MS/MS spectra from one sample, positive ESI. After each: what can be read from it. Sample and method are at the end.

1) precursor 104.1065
50.987	284
51.024	257
58.064	999	C3H8N+ (C2H6O lost)
59.067	106
62.017	59
74.925	105
77.035	123
87.928	21
Annotation?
Ion formula C5H14NO+; adduct and structure open. Confidence 0.99. RT 3.0 min.

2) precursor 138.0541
51.023	581	C4H3+ (C3H5NO2 lost)
52.030	399
65.037	418	C5H5+ (C2H3NO2 lost)
66.044	357
67.052	169
78.034	999	C5H4N+ (C2H4O2 lost)
79.042	515
92.046	170
93.055	228
94.065	220	C6H8N+ (CO2 lost)
What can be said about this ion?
Ion formula C7H8NO2+; adduct and structure open. Class: Pyridines and derivatives. Confidence 1.00. RT 3.1 min.

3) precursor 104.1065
51.020	75
58.064	999	C3H8N+ (C2H6O lost)
59.068	52
60.080	132	C3H10N+ (C2H4O lost)
65.039	100
74.925	66
87.928	128
Annotation?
Ion formula C5H14NO+; adduct and structure open. Class: Organonitrogen compounds. Confidence 1.00. RT 3.1 min.

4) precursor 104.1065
58.065	999	C3H8N+ dimethyliminium
59.071	21
60.081	294	C3H10N+ protonated trimethylamine
74.921	110
91.038	114
91.052	103
Identity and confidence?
C5H14NO, seen as [M]+; assigned to Choline, C[N+](C)(C)CCO. Class: Organonitrogen compounds. Confidence 0.91. RT 3.1 min.
Ranked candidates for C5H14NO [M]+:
Choline, C[N+](C)(C)CCO, p=91%
none of these, p=9%

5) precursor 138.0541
51.025	230
52.031	303
53.038	653	C4H5+ (C3H3NO2 lost)
55.935	141
65.038	707	C5H5+ (C2H3NO2 lost)
78.033	999	C5H4N+ (C2H4O2 lost)
79.042	332
92.049	380	C6H6N+ (CH2O2 lost)
93.059	211
94.065	258	C6H8N+ (CO2 lost)
What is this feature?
Ion formula C7H8NO2+; adduct and structure open. Class: Pyridines and derivatives. Confidence 1.00. RT 3.1 min.

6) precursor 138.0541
52.031	466
53.037	538
63.927	166
65.039	930	C5H5+ (C2H3NO2 lost)
66.035	999	C4H4N+ (C3H4O2 lost)
78.035	605	C5H4N+ (C2H4O2 lost)
79.041	344
92.049	716	C6H6N+ (CH2O2 lost)
93.057	334
94.068	198
Best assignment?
Ion formula C7H8NO2+; adduct and structure open. Class: Pyridines and derivatives. Confidence 1.00. RT 3.1 min.

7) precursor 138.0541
51.022	757	C4H3+ (C3H5NO2 lost)
65.038	798	C5H5+ (C2H3NO2 lost)
66.034	469	C4H4N+ (C3H4O2 lost)
66.048	279
67.041	389
78.033	392	C5H4N+ (C2H4O2 lost)
79.040	534
92.049	999	C6H6N+ (CH2O2 lost)
93.052	266
94.064	384	C6H8N+ (CO2 lost)
Identity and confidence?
Ion formula C7H8NO2+; adduct and structure open. Class: Pyridines and derivatives. Confidence 1.00. RT 3.1 min.

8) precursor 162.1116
57.037	153
57.937	171
58.064	999	C3H8N+
59.069	341
60.081	625	C3H10N+
61.027	294	C2H5O2+
72.046	154	C3H6NO+ (C4H10O2 lost)
92.048	156	C6H6N+ (CH10O3 lost)
93.019	160
105.057	239
Identity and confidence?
Ion formula C7H16NO3+; adduct and structure open. Confidence 0.99. RT 3.1 min.

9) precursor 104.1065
50.018	67
51.021	154
58.065	999	C3H8N+ (C2H6O lost)
60.079	26
64.965	67
74.920	219
What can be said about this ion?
Ion formula C5H14NO+; adduct and structure open. Class: Organonitrogen compounds. Confidence 1.00. RT 3.2 min.

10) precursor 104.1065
51.022	107
58.065	999	C3H8N+ (C2H6O lost)
59.073	44
60.080	153	C3H10N+ (C2H4O lost)
74.920	77
75.926	38
76.932	28
91.921	50
What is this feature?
Ion formula C5H14NO+; adduct and structure open. Class: Organonitrogen compounds. Confidence 1.00. RT 3.2 min.

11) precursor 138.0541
51.024	326	C4H3+ (C3H5NO2 lost)
53.038	428	C4H5+ (C3H3NO2 lost)
60.986	285
65.039	999	C5H5+ (C2H3NO2 lost)
66.036	442
66.045	311
78.034	540	C5H4N+ (C2H4O2 lost)
79.041	296
92.050	498	C6H6N+ (CH2O2 lost)
93.060	690
What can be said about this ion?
Ion formula C7H8NO2+; adduct and structure open. Class: Pyridines and derivatives. Confidence 1.00. RT 3.2 min.

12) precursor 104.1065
52.027	44
58.066	999	C3H8N+ (C2H6O lost)
59.072	104
62.982	25
88.938	44
91.921	114
Which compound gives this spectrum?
Ion formula C5H14NO+; adduct and structure open. Class: Organonitrogen compounds. Confidence 1.00. RT 3.2 min.

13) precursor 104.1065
50.014	84
51.023	51
56.050	161	C3H6N+ (C2H8O lost)
57.062	156
58.065	999	C3H8N+ (C2H6O lost)
59.074	88
60.082	134	C3H10N+ (C2H4O lost)
74.923	58
Best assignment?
Ion formula C5H14NO+; adduct and structure open. Class: Organonitrogen compounds. Confidence 1.00. RT 3.2 min.

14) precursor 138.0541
51.024	330	C4H3+ (C3H5NO2 lost)
52.030	312
53.039	333	C4H5+ (C3H3NO2 lost)
55.931	146
65.038	999	C5H5+ (C2H3NO2 lost)
66.044	357
78.034	435	C5H4N+ (C2H4O2 lost)
79.041	344
92.051	284
94.065	203	C6H8N+ (CO2 lost)
Identity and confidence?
Ion formula C7H8NO2+; adduct and structure open. Class: Pyridines and derivatives. Confidence 1.00. RT 3.2 min.

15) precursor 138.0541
51.024	201	C4H3+ (C3H5NO2 lost)
52.031	313
53.037	419	C4H5+ (C3H3NO2 lost)
65.038	781	C5H5+ (C2H3NO2 lost)
66.032	279
78.034	999	C5H4N+ (C2H4O2 lost)
79.040	683
80.047	263
92.049	512	C6H6N+ (CH2O2 lost)
96.078	226
Best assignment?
Ion formula C7H8NO2+; adduct and structure open. Class: Pyridines and derivatives. Confidence 1.00. RT 3.3 min.

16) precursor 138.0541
51.022	870	C4H3+ (C3H5NO2 lost)
52.031	658
65.039	907	C5H5+ (C2H3NO2 lost)
66.036	535
78.034	999	C5H4N+ (C2H4O2 lost)
79.042	960
81.938	537
92.047	476
94.066	934	C6H8N+ (CO2 lost)
120.045	516	C7H6NO+ (H2O lost)
Identity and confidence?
Ion formula C7H8NO2+; adduct and structure open. Class: Pyridines and derivatives. Confidence 1.00. RT 3.3 min.

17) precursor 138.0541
51.023	703	C4H3+ (C3H5NO2 lost)
52.032	542
53.039	723	C4H5+ (C3H3NO2 lost)
65.040	999	C5H5+ (C2H3NO2 lost)
66.035	380	C4H4N+ (C3H4O2 lost)
78.033	619	C5H4N+ (C2H4O2 lost)
79.040	501
92.049	882	C6H6N+ (CH2O2 lost)
93.057	648
94.068	390
Best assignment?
Ion formula C7H8NO2+; adduct and structure open. Class: Pyridines and derivatives. Confidence 1.00. RT 3.3 min.

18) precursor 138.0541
51.025	502
52.030	360
53.039	833	C4H5+ (C3H3NO2 lost)
55.934	435
65.038	699	C5H5+ (C2H3NO2 lost)
66.046	223
67.042	275
68.044	245
78.033	999	C5H4N+ (C2H4O2 lost)
79.042	475
Which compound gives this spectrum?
Ion formula C7H8NO2+; adduct and structure open. Class: Pyridines and derivatives. Confidence 1.00. RT 3.3 min.

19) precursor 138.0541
51.024	760	C4H3+ (C3H5NO2 lost)
52.031	280
53.039	415	C4H5+ (C3H3NO2 lost)
60.950	354
65.038	927	C5H5+ (C2H3NO2 lost)
78.034	999	C5H4N+ (C2H4O2 lost)
79.044	303
92.050	299	C6H6N+ (CH2O2 lost)
93.057	611
94.065	745	C6H8N+ (CO2 lost)
Which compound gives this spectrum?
Ion formula C7H8NO2+; adduct and structure open. Class: Pyridines and derivatives. Confidence 1.00. RT 3.3 min.

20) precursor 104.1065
56.048	129
58.065	999	C3H8N+ (C2H6O lost)
59.068	62
60.080	133	C3H10N+ (C2H4O lost)
74.920	118
What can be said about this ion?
Ion formula C5H14NO+; adduct and structure open. Class: Organonitrogen compounds. Confidence 1.00. RT 3.3 min.

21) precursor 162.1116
55.018	108	C3H3O+
56.963	320
57.032	191	C3H5O+
58.064	999	C3H8N+
59.071	276
68.015	219
74.919	118
86.034	113
100.939	116
133.063	108
What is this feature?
Ion formula C7H16NO3+; adduct and structure open. Confidence 0.99. RT 3.3 min.

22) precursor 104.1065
50.990	146
51.021	147
56.052	151
58.065	999	C3H8N+ (C2H6O lost)
60.079	100	C3H10N+ (C2H4O lost)
61.083	86
65.038	67
74.918	92
87.927	91
91.926	121
Annotation?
Ion formula C5H14NO+; adduct and structure open. Class: Organonitrogen compounds. Confidence 1.00. RT 3.3 min.

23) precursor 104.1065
51.034	40
52.986	25
58.065	999	C3H8N+ (C2H6O lost)
59.068	41
60.081	156	C3H10N+ (C2H4O lost)
65.037	50
74.921	162
77.039	107
91.054	40
Annotation?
Ion formula C5H14NO+; adduct and structure open. Class: Organonitrogen compounds. Confidence 1.00. RT 3.3 min.

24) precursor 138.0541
51.022	375	C4H3+ (C3H5NO2 lost)
52.031	322
53.039	446	C4H5+ (C3H3NO2 lost)
65.038	590	C5H5+ (C2H3NO2 lost)
66.044	375
78.035	994	C5H4N+ (C2H4O2 lost)
79.041	575
92.050	999	C6H6N+ (CH2O2 lost)
93.059	340
94.064	422	C6H8N+ (CO2 lost)
Best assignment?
Ion formula C7H8NO2+; adduct and structure open. Class: Pyridines and derivatives. Confidence 1.00. RT 3.3 min.

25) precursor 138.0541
53.039	488	C4H5+ (C3H3NO2 lost)
65.039	898	C5H5+ (C2H3NO2 lost)
66.038	395
78.034	999	C5H4N+ (C2H4O2 lost)
79.041	687
80.049	211	C5H6N+ (C2H2O2 lost)
84.078	209
92.050	234	C6H6N+ (CH2O2 lost)
93.056	598
94.068	513
What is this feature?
Ion formula C7H8NO2+; adduct and structure open. Class: Pyridines and derivatives. Confidence 1.00. RT 3.4 min.

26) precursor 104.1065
51.022	113
52.032	62
53.039	27
58.066	999	C3H8N+ (C2H6O lost)
59.076	46
74.921	136
77.047	116
Best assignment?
Ion formula C5H14NO+; adduct and structure open. Class: Organonitrogen compounds. Confidence 1.00. RT 3.4 min.

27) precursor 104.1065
51.025	154
58.065	999	C3H8N+ (C2H6O lost)
60.082	256	C3H10N+ (C2H4O lost)
74.923	122
77.038	135
87.928	98
91.921	49
Best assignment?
Ion formula C5H14NO+; adduct and structure open. Class: Organonitrogen compounds. Confidence 1.00. RT 3.4 min.

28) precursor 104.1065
58.065	999	C3H8N+ (C2H6O lost)
59.070	88
60.080	64	C3H10N+ (C2H4O lost)
74.921	162
88.937	102
Identity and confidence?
Ion formula C5H14NO+; adduct and structure open. Class: Organonitrogen compounds. Confidence 1.00. RT 3.4 min.

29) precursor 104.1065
56.050	86	C3H6N+ (C2H8O lost)
58.065	999	C3H8N+ dimethyliminium
60.081	291	C3H10N+ protonated trimethylamine
63.997	85
73.949	53
74.919	59
88.933	43
What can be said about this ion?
C5H14NO, seen as [M]+; assigned to Choline, C[N+](C)(C)CCO. Class: Organonitrogen compounds. Confidence 0.91. RT 3.4 min.
Ranked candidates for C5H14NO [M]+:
Choline, C[N+](C)(C)CCO, p=91%
none of these, p=9%

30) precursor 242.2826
55.053	148	C4H7+
57.053	219
57.070	999	C4H9+
58.064	213	C3H8N+
60.083	73
85.027	81
158.093	83
201.196	58
Best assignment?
Ion formula C16H36N+; adduct and structure open. Class: Organonitrogen compounds. Confidence 1.00. RT 3.4 min.

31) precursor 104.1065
51.024	71
56.049	55	C3H6N+ (C2H8O lost)
58.066	999	C3H8N+ (C2H6O lost)
59.068	94
60.081	111	C3H10N+ (C2H4O lost)
74.920	95
77.038	113
87.931	23
Annotation?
Ion formula C5H14NO+; adduct and structure open. Class: Organonitrogen compounds. Confidence 1.00. RT 3.5 min.

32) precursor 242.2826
57.071	999	C4H9+
71.011	26
82.064	141
85.028	40
94.029	119
94.073	149
100.115	49
170.834	145
What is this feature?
Ion formula C16H36N+; adduct and structure open. Class: Organonitrogen compounds. Confidence 0.97. RT 3.5 min.

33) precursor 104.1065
51.020	128
56.048	185	C3H6N+ (C2H8O lost)
58.065	999	C3H8N+ (C2H6O lost)
59.071	141
60.079	186
74.919	166
77.039	137
Identity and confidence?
Ion formula C5H14NO+; adduct and structure open. Class: Organonitrogen compounds. Confidence 1.00. RT 3.5 min.

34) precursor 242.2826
55.053	117	C4H7+
57.068	999	C4H9+
58.065	59	C3H8N+
59.071	46
69.068	64
72.026	30
109.069	26
138.123	101
143.160	159
144.087	79
What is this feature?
Ion formula C16H36N+; adduct and structure open. Class: Organonitrogen compounds. Confidence 1.00. RT 3.5 min.

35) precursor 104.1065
52.030	31
56.049	183	C3H6N+ (C2H8O lost)
58.066	999	C3H8N+ (C2H6O lost)
61.078	93
65.037	58
87.934	65
91.925	29
Annotation?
Ion formula C5H14NO+; adduct and structure open. Class: Organonitrogen compounds. Confidence 1.00. RT 3.5 min.

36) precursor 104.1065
56.051	109	C3H6N+ (C2H8O lost)
58.066	999	C3H8N+ (C2H6O lost)
60.080	116	C3H10N+ (C2H4O lost)
61.087	158
77.037	68
79.043	26
Best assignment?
Ion formula C5H14NO+; adduct and structure open. Class: Organonitrogen compounds. Confidence 1.00. RT 3.5 min.

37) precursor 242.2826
55.052	45
57.071	999	C4H9+
79.058	25
85.026	81
100.108	87
154.084	102
214.081	117
What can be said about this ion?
Ion formula C16H36N+; adduct and structure open. Class: Organonitrogen compounds. Confidence 0.98. RT 3.5 min.

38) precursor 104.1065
50.014	119
51.024	57
56.049	33
58.066	999	C3H8N+ (C2H6O lost)
60.082	141	C3H10N+ (C2H4O lost)
63.963	94
74.920	283
79.053	31
80.049	31
91.924	61
Identity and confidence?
Ion formula C5H14NO+; adduct and structure open. Class: Organonitrogen compounds. Confidence 1.00. RT 3.5 min.

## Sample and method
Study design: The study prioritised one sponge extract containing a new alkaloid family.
Method: UPLC-QTOF MS/MS, Agilent 6545
Run type: standard
Title: Marine Specimens Lab
Repository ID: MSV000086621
